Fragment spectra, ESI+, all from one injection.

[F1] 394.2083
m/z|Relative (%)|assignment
101.0599|100|C5H9O2+
87.0443|90|C4H7O2+
83.0494|76|C5H7O+
155.0704|53|C8H11O3+
169.0862|38|C9H13O3+
187.0968|37|C9H15O4+
173.0811|31|C8H13O4+
105.0547|26|C4H9O3+
273.1337|25|C13H21O6+
205.1072|20|C9H17O5+
291.1442|13|C13H23O7+
191.0916|12|C8H15O5+
119.0706|8|C5H11O3+
255.1223|7|
Ion C17H32NO9+, likely [M+NH4]+ of C17H28O9; structure open. Eluted at 5.8 min.
Chance of each structure for C17H28O9 [M+NH4]+: CCC(O)CC(=O)OC(C)CC(=O)OC(C)CC(=O)OC(C)CC(=O)O (in silico) (0.09); COC(=O)CC(C)OC(=O)CC(C)OC(=O)CC(C)OC(=O)CC(C)O (in silico) (0.03); not listed (0.88)

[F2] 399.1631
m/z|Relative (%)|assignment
399.1629|100|precursor
295.1157|31|C13H20NaO6+
213.0738|28|C8H14NaO5+
209.0789|16|C9H14NaO4+
299.1104|16|C12H20NaO7+
313.1250|11|C13H22NaO7+
195.0634|8|C8H12NaO4+
227.0894|5|C9H16NaO5+
127.0366|2|C4H8NaO3+
213.0947|2|
217.1726|1|
245.0057|1|
168.8050|1|
Ion C17H28NaO9+, likely [M+Na]+ of C17H28O9; structure open. Eluted at 5.8 min.
Chance of each structure for C17H28O9 [M+Na]+: COC(=O)CC(C)OC(=O)CC(C)OC(=O)CC(C)OC(=O)CC(C)O (in silico) (0.20); not listed (0.80)

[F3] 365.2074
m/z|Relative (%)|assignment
172.1334|100|C9H18NO2+
86.0967|98|C5H12N+
120.0810|61|C8H10N+
166.0865|49|C9H12NO2+
200.1283|14|C10H18NO3+
Ion C19H29N2O5+, likely [M+H]+ of C19H28N2O5; structure open. Likely class: Carboxylic acids and derivatives. Eluted at 5.8 min.

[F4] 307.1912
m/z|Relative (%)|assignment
151.0756|100|C9H11O2+
207.1383|51|C13H19O2+
189.1277|27|C13H17O+
307.1901|24|precursor
123.0808|11|C8H11O+
249.1495|6|C15H21O3+
289.1784|4|
109.0651|4|
127.0755|3|
Ion formula C18H27O4+; adduct and structure open. Eluted at 5.9 min.

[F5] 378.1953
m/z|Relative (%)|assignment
314.1964|100|C16H28NO5+
166.0534|44|C5H12NO3S+
268.1909|27|C15H26NO3+
81.0701|23|C6H9+
95.0856|23|C7H11+
378.1945|14|precursor
160.0606|13|C6H10NO4+
137.1327|10|C10H17+
296.1859|7|C16H26NO4+
75.0265|6|C3H7S+
149.0270|5|C5H9O3S+
102.0549|5|C4H8NO2+
360.1845|5|C17H30NO5S+
114.0548|5|C5H8NO2+
Ion C17H32NO6S+, likely [M+H]+ of C17H31NO6S; structure open. Eluted at 6.0 min.

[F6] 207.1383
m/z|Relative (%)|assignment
109.0650|100|C7H9O+
111.0806|82|C7H11O+
207.1385|71|precursor
165.1275|47|C11H17O+
189.1277|46|C13H17O+
147.1169|46|C11H15+
149.0962|28|C10H13O+
171.1171|25|C13H15+
121.1015|23|C9H13+
151.0758|20|C9H11O2+
97.0649|20|C6H9O+
123.0803|20|C8H11O+
119.0856|19|C9H11+
107.0859|18|C8H11+
Ion formula C13H19O2+; adduct and structure open. Eluted at 6.0 min.
Chance of each structure for C13H18O2 [M+H]+: 4-Oxo-b-ionone, CC(=O)C=CC1=C(C)C(=O)CCC1(C)C (0.06); CC1=CCC2(O1)C(C)=CC(=O)CC2(C)C (0.04); 3,5,5-trimethyl-4-[(E)-3-oxobut-1-enyl]cyclohex-3-en-1-one, CC(=O)C=CC1=C(C)CC(=O)CC1(C)C (0.04); not listed (0.86)

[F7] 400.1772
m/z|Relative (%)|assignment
400.1770|100|precursor
336.1786|81|C16H27NNaO5+
253.1413|26|C12H22NaO4+
292.1524|8|C14H23NNaO4+
142.0298|7|
188.0352|7|
224.0535|6|C8H11NNaO5+
382.1662|5|C17H29NNaO5S+
149.0210|5|C6H6NaO3+
98.0213|4|C2H5NNaO2+
336.2190|4|
309.1541|3|
385.1516|2|
Ion C17H31NNaO6S+, likely [M+Na]+ of C17H31NO6S; structure open. Eluted at 6.0 min.

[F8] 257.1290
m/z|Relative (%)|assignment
257.1288|100|precursor
229.1338|67|C14H17N2O+
229.0987|23|
212.1071|15|C14H14NO+
242.1054|13|C14H14N2O2+•
228.0893|13|C13H12N2O2+•
201.1385|8|C13H17N2+
187.0870|6|C11H11N2O+
200.0941|5|
184.1129|5|C13H14N+
240.1025|4|C15H14NO2+
140.0683|4|
197.0838|4|
214.1095|4|
Ion formula C15H17N2O2+; adduct and structure open. Eluted at 6.1 min.

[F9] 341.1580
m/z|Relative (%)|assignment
341.1578|100|precursor
241.1052|44|C10H18NaO5+
223.0944|25|C10H16NaO4+
141.0523|7|C5H10NaO3+
123.0418|3|C5H8NaO2+
90.9770|2|
80.9485|1|
Ion C15H26NaO7+, likely [M+Na]+ of C15H26O7; structure open. Eluted at 6.1 min.

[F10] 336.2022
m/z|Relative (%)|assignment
101.0598|100|C5H9O2+
83.0494|48|C5H7O+
201.1122|13|C10H17O4+
119.0704|9|C5H11O3+
183.1017|9|C10H15O3+
219.1230|6|C10H19O5+
Ion formula C15H30NO7+; adduct and structure open. Eluted at 6.1 min.

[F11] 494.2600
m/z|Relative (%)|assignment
155.0704|100|C8H11O3+
259.1180|47|C12H19O6+
173.0810|35|C8H13O4+
87.0442|28|C4H7O2+
149.0189|27|
277.1289|26|C12H21O7+
191.0909|18|C8H15O5+
363.1660|18|C16H27O9+
345.1550|15|C16H25O8+
494.2598|13|precursor
241.1077|11|C12H17O5+
105.0547|9|C4H9O3+
408.1327|9|
235.0560|8|
Ion C22H40NO11+, likely [M+NH4]+ of C22H36O11; structure open. Likely class: Carboxylic acids and derivatives. Eluted at 6.1 min.
Chance of each structure for C22H36O11 [M+NH4]+: CCOC(=O)CC(C)OC(=O)CC(C)OC(=O)CC(C)OC(=O)CC(C)OC(=O)CC(C)O (in silico) (0.13); not listed (0.87)

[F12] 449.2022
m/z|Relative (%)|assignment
155.0704|100|C8H11O3+
87.0442|77|C4H7O2+
173.0811|39|C8H13O4+
191.0917|19|C8H15O5+
259.1180|19|C12H19O6+
105.0548|17|C4H9O3+
277.1283|8|C12H21O7+
241.1078|6|C12H17O5+
Ion formula C20H33O11+; adduct and structure open. Eluted at 6.1 min.

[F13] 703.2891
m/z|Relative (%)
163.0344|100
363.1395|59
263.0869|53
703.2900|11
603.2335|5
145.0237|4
Unassigned. Eluted at 6.1 min.

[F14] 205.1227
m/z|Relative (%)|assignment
145.1014|100|C11H13+
147.0807|84|C10H11O+
163.1121|46|C11H15O+
119.0857|34|C9H11+
105.0700|20|C8H9+
121.1014|19|C9H13+
205.1228|18|precursor
187.1119|14|C13H15O+
81.0702|9|C6H9+
159.1170|8|C12H15+
117.0702|8|C9H9+
129.0697|6|C10H9+
93.0701|5|C7H9+
130.0777|5|
Ion formula C13H17O2+; adduct and structure open. Eluted at 6.2 min.

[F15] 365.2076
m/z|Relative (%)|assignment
120.0809|100|C8H10N+
180.1021|92|C10H14NO2+
158.1178|45|C8H16NO2+
86.0966|31|
163.0754|5|C10H11O2+
186.1126|5|C9H16NO3+
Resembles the [M+H]+ spectrum of 3-amino-4-((1-methoxy-1-oxo-3-phenylpropan-2-yl)amino)-2-oxobutanoic acid pentanoyl chloride (CCCCC(=O)NC(CNC(Cc1ccccc1)C(=O)OC)C(=O)C(=O)O, m/z 379.1864); the precursor differs by +H2 -O. 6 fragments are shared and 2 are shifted. So [M+H]+ of C19H28N2O5. Suggests a carbonyl reduced to CH2. The scaffold is a hypothesis. Eluted at 6.2 min.

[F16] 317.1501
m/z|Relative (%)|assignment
229.1339|100|C14H17N2O+
289.1550|61|C16H21N2O3+
257.1289|51|C15H17N2O2+
271.1445|50|C16H19N2O2+
299.1392|40|C17H19N2O3+
317.1483|15|precursor
255.1503|13|C16H19N2O+
152.0708|10|C8H10NO2+
243.1498|5|C15H19N2O+
134.0605|4|C8H8NO+
261.1602|3|
201.1398|3|
Ion C17H21N2O4+, likely [M+H]+ of C17H20N2O4; structure open. Eluted at 6.2 min.
Chance of each structure for C17H20N2O4 [M+H]+: CCC1=C(C)C(=O)NC1=Cc1[nH]c(C=O)c(CCC(=O)O)c1C (in silico) (0.11); CCC1=C(C)C(=Cc2[nH]c(C=O)c(CCC(=O)O)c2C)NC1=O (in silico) (0.05); not listed (0.84)

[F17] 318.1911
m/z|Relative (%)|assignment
106.0500|100|C3H8NO3+
300.1801|42|C15H26NO5+
81.0702|28|C6H9+
95.0858|28|C7H11+
155.1432|26|C10H19O+
149.1328|22|C11H17+
88.0396|22|C3H6NO2+
230.1369|20|
137.1324|20|C10H17+
290.1577|14|
272.1478|10|
258.1315|10|
93.0699|9|C7H9+
146.0450|9|C5H8NO4+
Ion C15H28NO6+, likely [M+H]+ of C15H27NO6; structure open. Eluted at 6.2 min.

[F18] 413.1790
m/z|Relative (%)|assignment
413.1784|100|precursor
313.1262|37|C13H22NaO7+
213.0736|30|C8H14NaO5+
309.1313|25|C14H22NaO6+
209.0784|21|C9H14NaO4+
223.0950|15|C10H16NaO4+
227.0888|8|C9H16NaO5+
127.0366|2|C4H8NaO3+
301.1414|1|
105.0017|1|
325.3620|1|
87.9775|1|
Ion C18H30NaO9+, likely [M+Na]+ of C18H30O9; structure open. Eluted at 6.3 min.
Chance of each structure for C18H30O9 [M+Na]+: CCOC(=O)CC(C)OC(=O)CC(C)OC(=O)CC(C)OC(=O)CC(C)O (in silico) (0.19); not listed (0.81)

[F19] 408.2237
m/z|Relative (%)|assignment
83.0494|100|C5H7O+
101.0598|91|C5H9O2+
87.0442|31|C4H7O2+
169.0861|28|C9H13O3+
187.0966|17|C9H15O4+
155.0704|11|C8H11O3+
201.1122|10|C10H17O4+
287.1490|8|C14H23O6+
105.0547|8|C4H9O3+
173.0810|7|C8H13O4+
205.1073|7|C9H17O5+
183.1017|6|C10H15O3+
119.0704|6|C5H11O3+
305.1594|5|C14H25O7+
Ion C18H34NO9+, likely [M+NH4]+ of C18H30O9; structure open. Eluted at 6.3 min.

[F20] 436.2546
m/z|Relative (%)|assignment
83.0494|100|C5H7O+
101.0599|71|C5H9O2+
169.0858|40|C9H13O3+
187.0965|28|C9H15O4+
149.0199|24|
87.0443|20|C4H7O2+
205.1083|18|
287.1494|15|C14H23O6+
201.1123|14|C10H17O4+
183.1016|12|C10H15O3+
305.1595|12|C14H25O7+
119.0704|11|C5H11O3+
155.0701|11|C8H11O3+
436.2535|8|precursor
Ion C20H38NO9+, likely [M+NH4]+ of C20H34O9; structure open. Eluted at 6.3 min.

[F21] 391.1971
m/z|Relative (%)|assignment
83.0494|100|C5H7O+
101.0599|83|C5H9O2+
87.0442|26|C4H7O2+
149.0235|19|C8H5O3+
169.0862|18|C9H13O3+
187.0966|11|C9H15O4+
105.0548|7|C4H9O3+
155.0705|5|C8H11O3+
119.0706|4|C5H11O3+
205.1074|4|C9H17O5+
183.1019|4|
201.1119|3|
Ion C18H31O9+, likely [M+H]+ of C18H30O9; structure open. Likely class: Carboxylic acids and derivatives. Eluted at 6.4 min.

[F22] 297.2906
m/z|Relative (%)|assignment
238.2169|100|C15H28NO+
297.2904|85|precursor
112.0758|18|C6H10NO+
232.9286|11|
250.9391|8|
149.1326|3|
83.0858|3|
167.1433|3|
Ion formula C18H37N2O+; adduct and structure open. Eluted at 6.4 min.

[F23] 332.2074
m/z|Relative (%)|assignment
314.1966|100|C16H28NO5+
102.0551|50|C4H8NO2+
120.0657|49|C4H10NO3+
95.0857|36|C7H11+
81.0702|34|C6H9+
137.1326|27|C10H17+
155.1433|25|C10H19O+
149.0599|19|C9H9O2+
149.1329|11|C11H17+
160.0607|11|C6H10NO4+
268.1914|10|C15H26NO3+
286.2013|7|C15H28NO4+
177.1280|5|C12H17O+
250.1807|5|C15H24NO2+
Ion C16H30NO6+, likely [M+H]+ of C16H29NO6; structure open. Eluted at 6.4 min.

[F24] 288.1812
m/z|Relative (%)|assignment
76.0396|100|C2H6NO2+
149.1327|66|C11H17+
288.1810|37|precursor
81.0701|30|C6H9+
95.0857|29|C7H11+
177.1274|29|C12H17O+
270.1704|25|C14H24NO4+
93.0701|23|C7H9+
167.1434|21|C11H19O+
107.0857|18|C8H11+
242.1757|17|C13H24NO3+
83.0858|13|C6H11+
252.1594|11|
109.1014|10|C8H13+
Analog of 3-hydroxyundecanoyl glycine (CCCCCCCCC(O)CC(=O)NCC(=O)O); mass difference +27.9949, +CO. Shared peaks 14, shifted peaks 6. Formula C14H25NO5, [M+H]+. The scaffold is a hypothesis. Eluted at 6.5 min.

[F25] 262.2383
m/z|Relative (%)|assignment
262.2382|100|precursor
214.2169|34|C13H28NO+
90.9768|29|
88.0759|5|C4H10NO+
122.0816|3|C4H12NO3+
220.9353|3|
195.0743|2|
118.0865|2|C5H12NO2+
139.0872|2|
85.1016|2|C6H13+
214.1968|1|
Ion formula C14H32NO3+; adduct and structure open. Eluted at 6.5 min.
Chance of each structure for C14H32NO3 [M]+: CCCCCCCCCC[N+](O)(CCO)CCO (in silico) (0.15); not listed (0.85)

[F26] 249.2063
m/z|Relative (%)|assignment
115.1119|100|C7H15O+
117.0911|53|C6H13O2+
173.1538|41|C10H21O2+
84.9599|6|
97.1016|5|C7H13+
228.9666|4|
99.0816|4|
202.0331|4|
143.9967|4|
224.0714|4|
95.0858|4|
Ion C13H29O4+, likely [M+H]+ of C13H28O4; structure open. Eluted at 6.5 min.
Chance of each structure for C13H28O4 [M+H]+: Tri(propylene glycol) butyl ether, CCCCOCC(C)OCC(C)OCC(C)O (0.30); 2-[2-(2-butoxypropoxy)propoxy]propan-1-ol, CCCCOC(C)COC(C)COC(C)CO (0.08); 1-[1-(2-butoxypropoxy)propan-2-yloxy]propan-2-ol, CCCCOC(C)COCC(C)OCC(C)O (0.04); not listed (0.58)

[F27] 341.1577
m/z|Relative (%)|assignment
341.1577|100|precursor
237.1102|24|C11H18NaO4+
227.0891|22|C9H16NaO5+
223.0944|10|C10H16NaO4+
127.0367|4|C4H8NaO3+
80.9480|3|
275.0880|3|
226.0757|3|
230.1619|3|
Ion formula C15H26NaO7+; adduct and structure open. Eluted at 6.5 min.

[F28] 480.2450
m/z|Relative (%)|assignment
155.0705|100|C8H11O3+
87.0443|82|C4H7O2+
83.0494|64|C5H7O+
101.0599|44|C5H9O2+
173.0811|39|C8H13O4+
169.0864|37|C9H13O3+
273.1328|22|C13H21O6+
291.1438|18|C13H23O7+
105.0548|16|C4H9O3+
187.0967|15|C9H15O4+
259.1183|12|C12H19O6+
255.1234|11|C13H19O5+
191.0915|11|C8H15O5+
359.1720|9|C17H27O8+
Ion C21H38NO11+, likely [M+NH4]+ of C21H34O11; structure open. Eluted at 6.6 min.

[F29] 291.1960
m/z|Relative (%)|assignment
151.0756|100|C9H11O2+
207.1383|70|C13H19O2+
291.1958|42|precursor
189.1277|35|C13H17O+
233.1536|25|C15H21O2+
111.0803|24|C7H11O+
145.1012|22|C11H13+
123.0805|16|C8H11O+
197.1171|16|C11H17O3+
173.1325|15|C13H17+
107.0856|14|C8H11+
215.1433|13|C15H19O+
109.0650|11|C7H9O+
137.0964|10|C9H13O+
Ion formula C18H27O3+; adduct and structure open. Eluted at 6.7 min.

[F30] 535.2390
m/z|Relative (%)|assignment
155.0703|100|C8H11O3+
87.0442|51|C4H7O2+
173.0810|24|C8H13O4+
259.1177|22|C12H19O6+
191.0914|11|C8H15O5+
241.1076|10|C12H17O5+
105.0546|7|C4H9O3+
277.1283|5|C12H21O7+
363.1680|3|
Ion C24H39O13+, likely [M+H]+ of C24H38O13; structure open. Likely class: Carboxylic acids and derivatives. Eluted at 6.8 min.
Chance of each structure for C24H38O13 [M+H]+: CC(O)CC(=O)OC(C)CC(=O)OC(C)CC(=O)OC(C)CC(=O)OC(C)CC(=O)OC(C)CC(=O)O (0.62); not listed (0.38)

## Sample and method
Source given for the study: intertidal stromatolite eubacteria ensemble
MS platform: Q Exactive
Preparation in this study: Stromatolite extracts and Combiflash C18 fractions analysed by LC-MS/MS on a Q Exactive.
Material: stromatolite
Setting: intertidal pool
Flag: 7
Dataset: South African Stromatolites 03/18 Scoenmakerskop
